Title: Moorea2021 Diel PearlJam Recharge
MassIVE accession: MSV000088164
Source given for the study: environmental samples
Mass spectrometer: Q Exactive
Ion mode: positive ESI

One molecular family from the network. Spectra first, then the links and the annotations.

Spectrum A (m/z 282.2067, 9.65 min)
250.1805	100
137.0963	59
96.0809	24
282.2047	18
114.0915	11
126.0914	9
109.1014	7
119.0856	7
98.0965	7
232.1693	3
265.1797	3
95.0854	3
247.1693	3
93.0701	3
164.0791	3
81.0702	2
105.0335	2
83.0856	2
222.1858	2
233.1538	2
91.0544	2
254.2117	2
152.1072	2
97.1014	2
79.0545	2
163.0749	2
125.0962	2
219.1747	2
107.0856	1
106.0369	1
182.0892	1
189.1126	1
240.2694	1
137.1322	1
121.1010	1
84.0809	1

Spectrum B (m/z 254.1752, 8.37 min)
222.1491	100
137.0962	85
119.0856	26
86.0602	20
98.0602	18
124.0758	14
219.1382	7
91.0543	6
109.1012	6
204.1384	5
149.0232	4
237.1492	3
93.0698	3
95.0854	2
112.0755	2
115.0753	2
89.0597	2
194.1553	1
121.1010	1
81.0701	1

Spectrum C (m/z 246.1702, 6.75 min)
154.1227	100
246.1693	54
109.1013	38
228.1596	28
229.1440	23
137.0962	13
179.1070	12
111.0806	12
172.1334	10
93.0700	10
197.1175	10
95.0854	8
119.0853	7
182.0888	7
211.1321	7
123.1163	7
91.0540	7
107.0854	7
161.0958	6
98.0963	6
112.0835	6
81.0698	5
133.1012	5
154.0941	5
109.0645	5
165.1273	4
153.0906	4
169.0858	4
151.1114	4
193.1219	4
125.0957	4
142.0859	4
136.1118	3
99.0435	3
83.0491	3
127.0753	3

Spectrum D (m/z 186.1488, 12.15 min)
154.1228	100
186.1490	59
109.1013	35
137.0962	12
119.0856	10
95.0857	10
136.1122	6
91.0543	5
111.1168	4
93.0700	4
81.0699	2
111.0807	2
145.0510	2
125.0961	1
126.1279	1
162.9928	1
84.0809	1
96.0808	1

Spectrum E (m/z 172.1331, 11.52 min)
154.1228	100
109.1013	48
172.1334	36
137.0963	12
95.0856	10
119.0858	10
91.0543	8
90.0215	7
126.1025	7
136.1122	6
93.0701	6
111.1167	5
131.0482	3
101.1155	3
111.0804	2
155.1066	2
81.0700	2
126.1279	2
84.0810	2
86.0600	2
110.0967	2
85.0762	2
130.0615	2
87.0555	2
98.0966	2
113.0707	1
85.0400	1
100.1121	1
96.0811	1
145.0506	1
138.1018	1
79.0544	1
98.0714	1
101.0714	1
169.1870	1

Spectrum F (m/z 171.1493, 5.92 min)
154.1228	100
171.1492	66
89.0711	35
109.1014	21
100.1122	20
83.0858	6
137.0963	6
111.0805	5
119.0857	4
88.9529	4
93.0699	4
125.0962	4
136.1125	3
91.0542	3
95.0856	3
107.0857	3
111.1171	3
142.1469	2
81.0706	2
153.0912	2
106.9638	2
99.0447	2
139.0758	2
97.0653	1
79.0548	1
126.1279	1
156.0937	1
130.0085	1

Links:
D vs E: delta m/z 14.0156, +CH2
E vs F: delta m/z 0.9838, +O -HN
B vs D: delta m/z 68.0265, +C4H4O
C vs D: delta m/z 60.0214, +C2H4O2
A vs B: delta m/z 28.0315, +C2H4

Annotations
E: [M+H]+ of C9H17NO2. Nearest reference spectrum gabapentin, NCC1(CC(=O)O)CCCCC1; the fit is partial, so an isomer is as likely.
D: Ion formula C10H20NO2+; adduct and structure open.
F: Likely formula C9H18N2O ([M+H]+, ion C9H19N2O+).
B: Ion formula C14H24NO3+; adduct and structure open.
C: Ion formula C12H24NO4+; adduct and structure open.
A: Ion formula C16H28NO3+; adduct and structure open.
